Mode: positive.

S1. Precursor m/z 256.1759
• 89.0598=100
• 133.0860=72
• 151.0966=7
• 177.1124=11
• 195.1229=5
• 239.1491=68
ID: Best structure, with high confidence: pentaethylene glycol, OCCOCCOCCOCCOCCO (C10H22O6, [M+NH4]+). Likely class: Organooxygen compounds. RT = 146 s.
Possible structures for C10H22O6 [M+NH4]+ (probability): pentaethylene glycol, OCCOCCOCCOCCOCCO 0.91 | other 0.09

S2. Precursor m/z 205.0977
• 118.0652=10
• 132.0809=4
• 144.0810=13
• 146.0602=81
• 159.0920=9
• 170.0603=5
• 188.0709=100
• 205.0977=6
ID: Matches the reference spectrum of Tryptophan. Formula C11H12N2O2, ion [M+H]+, structure O=C(O)C(N)Cc1c[nH]c2ccccc12. Alternative with the same formula: O=C(O)CNCc1c[nH]c2ccccc12. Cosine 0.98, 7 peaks. RT = 151 s

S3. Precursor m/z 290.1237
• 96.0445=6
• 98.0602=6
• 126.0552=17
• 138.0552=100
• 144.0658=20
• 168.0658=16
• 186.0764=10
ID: The ion is C12H20NO7+. Likely class: Organooxygen compounds. RT = 151 s

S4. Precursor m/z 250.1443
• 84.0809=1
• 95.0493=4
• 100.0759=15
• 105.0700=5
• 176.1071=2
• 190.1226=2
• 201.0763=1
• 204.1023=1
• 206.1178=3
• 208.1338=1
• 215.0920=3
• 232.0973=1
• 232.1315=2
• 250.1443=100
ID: The ion is C14H20NO3+. RT = 159 s

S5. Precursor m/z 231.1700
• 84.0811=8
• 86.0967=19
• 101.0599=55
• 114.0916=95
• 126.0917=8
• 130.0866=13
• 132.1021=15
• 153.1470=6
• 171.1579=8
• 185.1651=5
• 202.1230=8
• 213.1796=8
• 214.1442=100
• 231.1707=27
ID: C11H23N2O3+; most likely C11H22N2O3 as [M+H]+. No structure assigned. RT = 159 s

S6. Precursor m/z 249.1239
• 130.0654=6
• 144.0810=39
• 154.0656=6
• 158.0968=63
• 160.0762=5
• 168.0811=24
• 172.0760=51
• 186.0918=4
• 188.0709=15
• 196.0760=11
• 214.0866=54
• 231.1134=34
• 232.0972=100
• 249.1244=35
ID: C13H17N2O3+; most likely C13H16N2O3 as [M+H]+. No structure assigned. RT = 164 s.
Possible structures for C13H16N2O3 [M+H]+ (probability): 2-amino-3-[2-(2-hydroxyethyl)-1H-indol-3-yl]propanoic acid, NC(Cc1c(CCO)[nH]c2ccccc12)C(=O)O 0.19 | NC(CC12OCCC1Nc1ccccc12)C(=O)O 0.03 | NC(CC12CCOC1Nc1ccccc12)C(=O)O 0.03 | other 0.75

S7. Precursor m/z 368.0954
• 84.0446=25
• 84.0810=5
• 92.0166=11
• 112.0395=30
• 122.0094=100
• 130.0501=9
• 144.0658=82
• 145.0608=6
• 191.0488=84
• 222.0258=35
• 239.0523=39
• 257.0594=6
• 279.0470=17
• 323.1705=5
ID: C12H22N3O6S2+; most likely C12H21N3O6S2 as [M+H]+. No structure assigned. RT = 165 s

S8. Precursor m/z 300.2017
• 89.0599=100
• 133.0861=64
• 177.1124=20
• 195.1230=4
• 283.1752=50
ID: Best structure, with high confidence: Hexaethylene glycol, OCCOCCOCCOCCOCCOCCO (C12H26O7, [M+NH4]+). Likely class: Organooxygen compounds. RT = 171 s.
Possible structures for C12H26O7 [M+NH4]+ (probability): Hexaethylene glycol, OCCOCCOCCOCCOCCOCCO 0.95 | other 0.05

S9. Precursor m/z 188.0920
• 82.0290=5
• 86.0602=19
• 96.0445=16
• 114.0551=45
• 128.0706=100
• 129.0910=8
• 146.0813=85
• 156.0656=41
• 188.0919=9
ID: The ion is C8H14NO4+. RT = 173 s

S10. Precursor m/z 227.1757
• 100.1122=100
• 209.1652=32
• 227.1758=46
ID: The ion is C12H23N2O2+. RT = 177 s

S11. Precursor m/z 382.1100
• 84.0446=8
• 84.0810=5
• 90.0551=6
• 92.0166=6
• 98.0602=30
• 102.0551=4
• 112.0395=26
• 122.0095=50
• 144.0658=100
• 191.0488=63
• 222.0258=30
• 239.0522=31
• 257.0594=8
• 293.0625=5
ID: C13H24N3O6S2+; most likely C13H23N3O6S2 as [M+H]+. No structure assigned. Likely class: Carboxylic acids and derivatives. RT = 178 s

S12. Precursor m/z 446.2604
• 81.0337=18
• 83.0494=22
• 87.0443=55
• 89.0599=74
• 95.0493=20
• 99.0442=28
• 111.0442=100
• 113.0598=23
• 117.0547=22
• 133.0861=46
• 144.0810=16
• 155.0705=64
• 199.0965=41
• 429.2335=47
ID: C18H40NO11+; most likely C18H36O11 as [M+NH4]+. No structure assigned. Likely class: Organooxygen compounds. RT = 179 s

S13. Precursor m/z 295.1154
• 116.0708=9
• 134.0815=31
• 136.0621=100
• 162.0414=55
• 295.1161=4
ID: C11H15N6O4+; most likely C11H14N6O4 as [M+H]+. No structure assigned. RT = 189 s.
Possible structures for C11H14N6O4 [M+H]+ (probability): COC(=O)C(NC(=O)Nc1ncnc2nc[nH]c12)C(C)O (in silico) 0.21 | other 0.79

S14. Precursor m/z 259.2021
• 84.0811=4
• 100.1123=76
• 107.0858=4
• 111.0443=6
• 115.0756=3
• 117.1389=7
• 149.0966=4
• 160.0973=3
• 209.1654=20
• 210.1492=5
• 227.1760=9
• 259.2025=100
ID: C13H27N2O3+; most likely C13H26N2O3 as [M+H]+. No structure assigned. Likely class: Fatty Acyls. RT = 190 s.
Possible structures for C13H26N2O3 [M+H]+ (probability): methyl 6-(6-aminohexylamino)-6-oxohexanoate, COC(=O)CCCCC(=O)NCCCCCCN 0.45 | 7-(6-aminohexylamino)-7-oxoheptanoic acid, NCCCCCCNC(=O)CCCCCC(=O)O 0.18 | other 0.37

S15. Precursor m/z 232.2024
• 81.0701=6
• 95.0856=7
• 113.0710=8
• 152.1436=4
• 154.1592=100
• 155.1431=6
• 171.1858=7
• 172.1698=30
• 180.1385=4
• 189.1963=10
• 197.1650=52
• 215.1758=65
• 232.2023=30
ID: C11H26N3O2+; most likely C11H25N3O2 as [M+H]+. No structure assigned. RT = 191 s

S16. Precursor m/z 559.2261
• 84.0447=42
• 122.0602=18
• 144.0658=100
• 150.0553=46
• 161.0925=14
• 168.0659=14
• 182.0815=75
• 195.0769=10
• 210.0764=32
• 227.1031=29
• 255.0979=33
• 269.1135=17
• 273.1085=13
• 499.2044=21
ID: C23H35N4O12+; most likely C23H34N4O12 as [M+H]+. No structure assigned. RT = 201 s

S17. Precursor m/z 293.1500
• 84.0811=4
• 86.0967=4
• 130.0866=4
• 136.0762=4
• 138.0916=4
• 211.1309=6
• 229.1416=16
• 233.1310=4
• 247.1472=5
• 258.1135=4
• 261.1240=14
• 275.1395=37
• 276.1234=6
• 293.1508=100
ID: The ion is C15H21N2O4+. RT = 203 s

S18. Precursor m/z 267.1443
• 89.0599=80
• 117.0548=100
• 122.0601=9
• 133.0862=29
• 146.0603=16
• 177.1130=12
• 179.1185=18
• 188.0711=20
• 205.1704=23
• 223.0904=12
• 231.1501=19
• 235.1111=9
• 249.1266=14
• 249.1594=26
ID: C11H23O7+; most likely C11H22O7 as [M+H]+. No structure assigned. RT = 204 s

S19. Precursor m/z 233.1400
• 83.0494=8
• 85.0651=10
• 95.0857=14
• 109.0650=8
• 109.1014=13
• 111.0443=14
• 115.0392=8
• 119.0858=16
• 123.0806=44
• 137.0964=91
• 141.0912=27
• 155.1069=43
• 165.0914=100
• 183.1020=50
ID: C11H21O5+; most likely C11H20O5 as [M+H]+. No structure assigned. RT = 216 s

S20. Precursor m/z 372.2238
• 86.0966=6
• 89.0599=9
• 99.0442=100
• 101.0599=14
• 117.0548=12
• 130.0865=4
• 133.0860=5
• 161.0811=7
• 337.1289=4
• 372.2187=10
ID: C15H34NO9+; most likely C15H30O9 as [M+NH4]+. No structure assigned. Likely class: Carboxylic acids and derivatives. RT = 221 s

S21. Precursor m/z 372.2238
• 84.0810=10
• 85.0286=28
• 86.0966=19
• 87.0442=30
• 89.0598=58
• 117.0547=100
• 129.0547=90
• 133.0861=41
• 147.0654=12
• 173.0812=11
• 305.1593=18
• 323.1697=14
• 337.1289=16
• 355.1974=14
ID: Precursor ion composition C15H34NO9+; no structure assigned. RT = 229 s

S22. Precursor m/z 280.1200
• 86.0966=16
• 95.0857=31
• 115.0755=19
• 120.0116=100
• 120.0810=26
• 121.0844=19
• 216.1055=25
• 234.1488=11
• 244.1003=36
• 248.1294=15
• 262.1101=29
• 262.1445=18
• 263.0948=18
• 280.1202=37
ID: C11H22NO5S+; most likely C11H21NO5S as [M+H]+. No structure assigned. Likely class: Carboxylic acids and derivatives. RT = 230 s.
Possible structures for C11H21NO5S [M+H]+ (probability): CCCCCC(O)C(SCC(N)C(=O)O)C(=O)O (in silico) 0.15 | other 0.85

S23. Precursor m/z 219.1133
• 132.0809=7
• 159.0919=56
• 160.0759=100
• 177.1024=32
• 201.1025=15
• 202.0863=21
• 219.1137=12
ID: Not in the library, but it fragments like C5:0 Serotonin (CCCCC(=O)NCCc1c[nH]c2ccc(O)cc12) offset by -42.0470 = -C3H6. 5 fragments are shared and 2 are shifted. Likely C12H14N2O2, observed as [M+H]+. The formula is firmer than the structure. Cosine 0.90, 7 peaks. RT = 236 s

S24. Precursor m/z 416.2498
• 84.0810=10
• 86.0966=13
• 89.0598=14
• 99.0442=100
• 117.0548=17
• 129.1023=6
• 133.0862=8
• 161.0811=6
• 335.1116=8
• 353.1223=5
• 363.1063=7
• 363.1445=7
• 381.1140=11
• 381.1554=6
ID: C17H38NO10+; most likely C17H34O10 as [M+NH4]+. No structure assigned. RT = 238 s

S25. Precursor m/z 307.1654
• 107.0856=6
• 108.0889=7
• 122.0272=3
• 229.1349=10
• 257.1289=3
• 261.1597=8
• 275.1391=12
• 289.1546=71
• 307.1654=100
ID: C16H23N2O4+; most likely C16H22N2O4 as [M+H]+. No structure assigned. RT = 250 s

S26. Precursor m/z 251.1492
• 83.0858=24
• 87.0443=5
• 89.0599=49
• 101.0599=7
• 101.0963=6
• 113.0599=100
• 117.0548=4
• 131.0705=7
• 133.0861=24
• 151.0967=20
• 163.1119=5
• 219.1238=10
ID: C11H23O6+; most likely C11H22O6 as [M+H]+. No structure assigned. RT = 257 s

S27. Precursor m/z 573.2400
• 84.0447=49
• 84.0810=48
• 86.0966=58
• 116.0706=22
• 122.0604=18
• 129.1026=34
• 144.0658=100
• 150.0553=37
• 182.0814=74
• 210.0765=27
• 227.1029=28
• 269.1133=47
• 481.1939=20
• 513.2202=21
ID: The ion is C24H37N4O12+. Likely class: Carboxylic acids and derivatives. RT = 260 s

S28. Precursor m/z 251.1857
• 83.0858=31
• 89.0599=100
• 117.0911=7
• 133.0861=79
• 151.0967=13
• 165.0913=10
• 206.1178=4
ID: C12H27O5+; most likely C12H26O5 as [M+H]+. No structure assigned. Likely class: Organooxygen compounds. RT = 263 s

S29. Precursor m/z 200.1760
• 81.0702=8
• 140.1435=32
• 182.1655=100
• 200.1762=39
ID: C10H22N3O+; most likely C10H21N3O as [M+H]+. No structure assigned. RT = 269 s

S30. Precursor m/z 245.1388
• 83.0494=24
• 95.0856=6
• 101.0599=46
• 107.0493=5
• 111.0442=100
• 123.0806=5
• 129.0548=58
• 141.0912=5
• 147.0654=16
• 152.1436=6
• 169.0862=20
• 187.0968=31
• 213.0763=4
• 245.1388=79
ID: The ion is C12H21O5+. RT = 271 s

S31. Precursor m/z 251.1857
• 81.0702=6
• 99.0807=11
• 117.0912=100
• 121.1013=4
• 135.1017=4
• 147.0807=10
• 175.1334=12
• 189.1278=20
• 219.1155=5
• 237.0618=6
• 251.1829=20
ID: C12H27O5+; most likely C12H26O5 as [M+H]+. No structure assigned. Likely class: Organooxygen compounds. RT = 272 s

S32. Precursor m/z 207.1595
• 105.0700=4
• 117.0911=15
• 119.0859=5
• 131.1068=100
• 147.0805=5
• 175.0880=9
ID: C10H23O4+; most likely C10H22O4 as [M+H]+. No structure assigned. Likely class: Organooxygen compounds. RT = 277 s.
Possible structures for C10H22O4 [M+H]+ (probability): COCC(C)OCC(C)OCC(C)O 0.16 | 3-[3-(3-methoxypropoxy)propoxy]propan-1-ol, COCCCOCCCOCCCO 0.04 | other 0.80

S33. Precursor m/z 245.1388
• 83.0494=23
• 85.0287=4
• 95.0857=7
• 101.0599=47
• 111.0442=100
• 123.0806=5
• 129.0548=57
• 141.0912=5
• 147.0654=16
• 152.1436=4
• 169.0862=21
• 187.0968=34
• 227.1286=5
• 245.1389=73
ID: The ion is C12H21O5+. RT = 278 s

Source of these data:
Source given for the study: environmental samples
Instrument: Q Exactive
Material: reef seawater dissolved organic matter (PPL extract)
Extract: solid-phase extraction (PPL)
Setting: coral reef, Moorea
Dataset: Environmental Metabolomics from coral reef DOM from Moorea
